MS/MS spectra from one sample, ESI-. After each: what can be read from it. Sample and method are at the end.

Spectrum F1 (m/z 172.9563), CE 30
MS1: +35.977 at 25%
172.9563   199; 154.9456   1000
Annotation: Composition C7H3Cl2O-; not identified further. Possibly formed in the source. Estimated probability 0.96. RT 137 s.

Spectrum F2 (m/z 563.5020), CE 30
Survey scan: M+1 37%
281.2474   1000 C18H33O2-
Annotation: Composition C36H67O4-; not identified further. Class: Fatty Acyls. Estimated probability 0.96. RT 150 s.

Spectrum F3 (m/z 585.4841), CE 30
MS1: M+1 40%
585.4843   358 precursor; 281.2474   1000 C18H33O2-
Annotation: Composition C36H66NaO4-; not identified further. Another ion of the same compound would help confirm this. Estimated probability 0.97. RT 150 s.

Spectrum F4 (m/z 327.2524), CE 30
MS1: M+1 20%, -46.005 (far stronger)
281.2475   1000 C18H33O2- loss of CH2O2
Annotation: Composition C19H35O4-; not identified further. Estimated probability 1.00. RT 158 s.

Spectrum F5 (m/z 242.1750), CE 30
242.1751   1000 precursor; 225.1478   345 C13H21O3- loss of NH3; 197.8139   166; 181.1584   163 C12H21O- loss of CH3NO2; 141.0395   27
Annotation: Composition C13H24NO3-; not identified further. Estimated probability 0.96. RT 176 s.
Ranked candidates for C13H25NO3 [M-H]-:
2-amino-8-oxotridecanoic acid, CCCCCC(=O)CCCCCC(N)C(=O)O, p=0.11
2-amino-4-oxotridecanoic acid, CCCCCCCCCC(=O)CC(N)C(=O)O, p=0.05
Val-C8:0, CCCCCCCC(=O)NC(C(=O)O)C(C)C, p=0.03
not listed, p=0.81

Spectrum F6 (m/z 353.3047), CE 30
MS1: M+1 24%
353.3047   1000 precursor; 348.7326   8; 335.2946   14 C22H39O2- loss of H2O; 309.3169   13; 295.2636   8 C19H35O2- loss of C3H6O; 293.2830   8 C20H37O- loss of C2H4O2; 281.2840   189 C19H37O- loss of C3H4O2; 270.9250   32; 255.2325   25 C16H31O2- loss of C6H10O; 252.9135   17; 191.0544   9; 71.0123   50 C3H3O2-
Annotation: Composition C22H41O3-; not identified further. Class: Fatty Acyls. Estimated probability 1.00. RT 178 s.

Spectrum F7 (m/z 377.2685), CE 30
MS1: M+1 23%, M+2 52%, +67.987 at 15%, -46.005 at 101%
377.2662   182 precursor; 295.2629   1000 C19H35O2- loss of C4H2O2; 281.2476   240 C18H33O2- loss of C5H4O2; 197.8311   44
Annotation: Composition C23H37O4-; not identified further. Estimated probability 0.96. RT 179 s.

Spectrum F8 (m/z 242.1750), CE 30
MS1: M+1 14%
242.1750   1000 precursor; 225.1484   344 C13H21O3- loss of NH3; 224.1640   50 C13H22NO2- loss of H2O; 181.1583   221 C12H21O- loss of CH3NO2
Annotation: Ion C13H24NO3-, likely [M-H]- of C13H25NO3; structure open. Class: Fatty Acyls. Estimated probability 1.00. RT 181 s.
Ranked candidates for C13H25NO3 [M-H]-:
13-amino-13-oxotridecanoic acid, NC(=O)CCCCCCCCCCCC(=O)O (in silico), p=0.17
not listed, p=0.83

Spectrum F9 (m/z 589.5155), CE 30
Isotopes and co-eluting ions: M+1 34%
589.5156   383 precursor; 283.2630   1000 C18H35O2-
Annotation: Composition C36H70NaO4-; not identified further. Another ion of the same compound would help confirm this. Estimated probability 0.96. RT 193 s.

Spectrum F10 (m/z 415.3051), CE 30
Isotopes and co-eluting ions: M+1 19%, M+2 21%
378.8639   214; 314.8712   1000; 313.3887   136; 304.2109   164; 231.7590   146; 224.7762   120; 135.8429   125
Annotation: Unknown. RT 207 s.

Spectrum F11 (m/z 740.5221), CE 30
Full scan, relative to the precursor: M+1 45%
740.5227   649 precursor; 281.2478   759 C18H33O2-; 279.2319   1000 C18H31O2-; 152.9941   342 C3H6O5P-; 78.9574   83 O3P-
Annotation: Ion C41H75NO8P-, likely [M-H]- of C41H76NO8P; structure open. Class: Glycerophospholipids. Estimated probability 0.97. RT 235 s.

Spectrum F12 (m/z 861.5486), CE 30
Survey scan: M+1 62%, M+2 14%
861.5464   1000 precursor; 792.1012   53; 581.3047   67 C27H50O11P-; 419.2569   71; 327.9114   45; 314.3803   48; 283.2632   510 C18H35O2-; 281.2461   110 C18H33O2-; 279.2325   537 C18H31O2-; 241.0107   415 C6H10O8P-; 203.8651   58; 152.9945   107 C3H6O5P-; 144.1106   50; 78.9574   90 O3P-
Annotation: Head-group and chain ions give phosphatidylinositol: PI 18:0_18:2, C45H83O13P, [M-H]-. Chain lengths come from the fragments; sn-positions and double-bond positions are open. RT 279 s.

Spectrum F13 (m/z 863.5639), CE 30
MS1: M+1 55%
863.5608   1000 precursor; 581.3082   48 C27H50O11P-; 419.2553   136; 283.2631   619 C18H35O2-; 281.2479   544 C18H33O2-; 259.0212   37; 241.0112   399; 223.0002   63 C6H8O7P-; 152.9941   153 C3H6O5P-; 104.0444   33; 96.9679   45 H2O4P-; 95.9508   36; 78.9573   146
Annotation: phosphatidylinositol; PI 18:0_18:1; C45H85O13P; [M-H]-. RT 303 s.

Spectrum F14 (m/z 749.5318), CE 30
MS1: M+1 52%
749.5318   245 precursor; 269.2476   1000 C17H33O2-; 152.9943   63 C3H6O5P-
Annotation: Lipid: PG 17:0_17:0 (C40H79O10P, [M-H]-). RT 303 s.

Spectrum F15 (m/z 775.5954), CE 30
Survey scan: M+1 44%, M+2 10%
701.5583   1000 C39H78N2O6P- loss of C3H6O2; 168.0415   447 C4H11NO4P-; 78.9575   432 O3P-
Annotation: Ion C42H84N2O8P-, likely [M+CH3COO]- of C40H81N2O6P; structure open. Class: Sphingolipids. Estimated probability 1.00. RT 305 s.

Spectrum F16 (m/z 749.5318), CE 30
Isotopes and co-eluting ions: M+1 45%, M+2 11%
749.5319   305 precursor; 269.2477   1000 C17H33O2-; 152.9942   63 C3H6O5P-
Annotation: Fragments are those of a phosphatidylglycerol (or its isomer BMP). Mass fits PG 17:0_17:0, C40H79O10P, as [M-H]-. RT 308 s.

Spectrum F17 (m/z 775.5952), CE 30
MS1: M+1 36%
701.5582   1000 C39H78N2O6P- loss of C3H6O2; 168.0415   428 C4H11NO4P-; 78.9575   370 O3P-
Annotation: Ion C42H84N2O8P-, likely [M+CH3COO]- of C40H81N2O6P; structure open. Class: Sphingolipids. Estimated probability 1.00. RT 309 s.

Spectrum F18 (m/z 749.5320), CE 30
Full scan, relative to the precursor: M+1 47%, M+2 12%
749.5323   286 precursor; 269.2477   1000 C17H33O2-; 152.9942   65 C3H6O5P-
Annotation: phosphatidylglycerol (or its isomer BMP); PG 17:0_17:0; C40H79O10P; [M-H]-. RT 310 s.

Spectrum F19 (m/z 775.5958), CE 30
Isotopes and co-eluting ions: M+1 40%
701.5575   1000 C39H78N2O6P- loss of C3H6O2; 168.0416   511 C4H11NO4P-; 78.9574   502 O3P-
Annotation: Ion C42H84N2O8P-, likely [M+CH3COO]- of C40H81N2O6P; structure open. Class: Sphingolipids. Estimated probability 1.00. RT 312 s.

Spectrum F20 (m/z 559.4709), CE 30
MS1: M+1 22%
559.4689   104 precursor; 297.2411   69 C18H33O3-; 281.2475   203 C18H33O2-; 279.2319   1000 C18H31O2-
Annotation: Composition C36H63O4-; not identified further. Estimated probability 1.00. RT 320 s.

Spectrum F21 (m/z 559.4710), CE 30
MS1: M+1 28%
559.4765   78; 297.2445   41; 295.2258   67 C18H31O3-; 281.2477   1000 C18H33O2-; 279.2318   398 C18H31O2-; 277.2161   303 C18H29O2-
Annotation: Composition C36H63O4-; not identified further. Class: Fatty Acyls. Estimated probability 1.00. RT 322 s.

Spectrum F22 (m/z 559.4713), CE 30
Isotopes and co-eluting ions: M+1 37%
559.4679   55 precursor; 295.2268   219 C18H31O3-; 281.2475   1000 C18H33O2-; 277.2161   191 C18H29O2-
Annotation: Composition C36H63O4-; not identified further. Class: Fatty Acyls. Estimated probability 1.00. RT 327 s.

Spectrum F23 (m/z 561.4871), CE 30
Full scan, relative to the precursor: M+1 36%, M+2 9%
561.4903   173 precursor; 297.2424   287 C18H33O3-; 281.2475   1000 C18H33O2-; 279.2318   206 C18H31O2-
Annotation: Composition C36H65O4-; not identified further. Class: Fatty Acyls. Estimated probability 1.00. RT 337 s.

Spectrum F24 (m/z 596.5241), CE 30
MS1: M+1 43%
552.1038   46; 539.3920   46; 536.5029   1000 C34H66NO3- loss of C2H4O2; 506.4930   75; 473.8700   48; 280.2635   424 C18H34NO-; 263.2388   50; 254.2482   74 C16H32NO-; 237.2213   213 C16H29O-; 203.8692   53; 74.0263   41
Annotation: [M+CH3COO]- of Cer 34:1;O2, C34H67NO3; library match, given at the level the spectrum supports. Compound class: ceramide. RT 338 s.

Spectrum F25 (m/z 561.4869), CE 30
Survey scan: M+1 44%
561.4871   48 precursor; 297.2426   101 C18H33O3-; 281.2475   1000 C18H33O2-; 279.2319   269 C18H31O2-
Annotation: Composition C36H65O4-; not identified further. Class: Fatty Acyls. Estimated probability 1.00. RT 340 s.

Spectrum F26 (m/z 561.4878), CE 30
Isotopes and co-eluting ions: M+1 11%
297.2408   83 C18H33O3-; 281.2479   1000 C18H33O2-; 279.2316   330 C18H31O2-
Annotation: Composition C36H65O4-; not identified further. Class: Fatty Acyls. Estimated probability 1.00. RT 342 s.

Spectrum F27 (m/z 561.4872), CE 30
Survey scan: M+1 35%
561.4894   143 precursor; 297.2424   80 C18H33O3-; 281.2476   1000 C18H33O2-; 279.2320   247 C18H31O2-
Annotation: Composition C36H65O4-; not identified further. Class: Fatty Acyls. Estimated probability 1.00. RT 349 s.

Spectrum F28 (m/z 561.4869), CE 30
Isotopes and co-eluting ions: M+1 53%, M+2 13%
561.4871   96 precursor; 297.2423   112 C18H33O3-; 281.2477   1000 C18H33O2-; 279.2321   255 C18H31O2-
Annotation: Composition C36H65O4-; not identified further. Class: Fatty Acyls. Estimated probability 1.00. RT 354 s.

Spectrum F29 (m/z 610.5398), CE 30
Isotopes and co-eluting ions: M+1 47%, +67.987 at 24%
550.5187   1000 C35H68NO3- loss of C2H4O2; 520.5071   78; 518.4908   61 C34H64NO2- loss of C3H8O3; 502.4968   73; 310.2739   72; 294.2792   462 C19H36NO-; 269.2489   55 C17H33O2-; 268.2636   99; 263.2373   95 C18H31O-; 251.2366   118 C17H31O-; 237.2216   132 C16H29O-
Annotation: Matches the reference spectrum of Cer 35:1;O2: C35H69NO3, ion [M+CH3COO]-. Compound class: ceramide. RT 359 s.

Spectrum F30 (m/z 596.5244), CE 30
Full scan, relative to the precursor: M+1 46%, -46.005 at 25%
550.5184   1000 C35H68NO3- loss of CH2O2; 310.2753   43 C19H36NO2-; 294.2792   431 C19H36NO-; 269.2466   43 C17H33O2-; 268.2645   77 C17H34NO-; 263.2377   67 C18H31O-; 251.2375   46 C17H31O-; 237.2218   137 C16H29O-; 218.1527   44
Annotation: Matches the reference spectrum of Cer 35:1;O2: C35H69NO3, ion [M+HCOO]-. Class: ceramide. RT 359 s.

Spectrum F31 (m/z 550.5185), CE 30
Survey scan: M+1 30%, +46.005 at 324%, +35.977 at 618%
550.5189   936 precursor; 520.5086   146 C34H66NO2- loss of CH2O; 518.4924   83 C34H64NO2- loss of CH4O; 502.4984   121 C34H64NO- loss of CH4O2; 310.2740   156 C19H36NO2-; 294.2791   1000 C19H36NO-; 269.2477   131 C17H33O2-; 268.2638   214 C17H34NO-; 266.2484   53; 263.2372   167 C18H31O-; 251.2370   305 C17H31O-; 237.2214   279 C16H29O-
Annotation: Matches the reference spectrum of Cer 35:1;O2: C35H69NO3, ion [M-H]-. Only the total of carbons and double bonds is known. Compound class: ceramide. May be an in-source fragment of F29. RT 360 s.

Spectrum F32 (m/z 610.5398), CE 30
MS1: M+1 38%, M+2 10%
550.5187   1000 C35H68NO3- loss of C2H4O2; 520.5072   84; 518.4933   48 C34H64NO2- loss of C3H8O3; 502.5013   56; 310.2730   62; 294.2791   445 C19H36NO-; 269.2487   58 C17H33O2-; 268.2636   101; 263.2378   92 C18H31O-; 251.2370   116 C17H31O-; 237.2218   129 C16H29O-
Annotation: C35H69NO3, seen as [M+CH3COO]-: Cer 35:1;O2. Belongs to ceramide. RT 364 s.

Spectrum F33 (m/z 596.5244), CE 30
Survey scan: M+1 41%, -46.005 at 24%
550.5185   1000 C35H68NO3- loss of CH2O2; 520.5081   93 C34H66NO2- loss of C2H4O3; 310.2747   45 C19H36NO2-; 294.2791   354 C19H36NO-; 268.2635   84 C17H34NO-; 263.2363   43 C18H31O-; 251.2362   135 C17H31O-; 237.2208   94 C16H29O-
Annotation: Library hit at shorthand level: Cer 35:1;O2 | C35H69NO3 | [M+HCOO]-. (ceramide). RT 364 s.

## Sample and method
Source: Homo sapiens
Mass spectrometer: Thermo Q Exactive Plus Orbitrap
Preparation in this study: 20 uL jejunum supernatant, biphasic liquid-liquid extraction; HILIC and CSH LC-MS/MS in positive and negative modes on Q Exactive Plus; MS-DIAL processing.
Material: jejunum lumen supernatant
Method: CSH, negative mode
Time: time point 8
Sample metadata: factor: Time point 8
Study: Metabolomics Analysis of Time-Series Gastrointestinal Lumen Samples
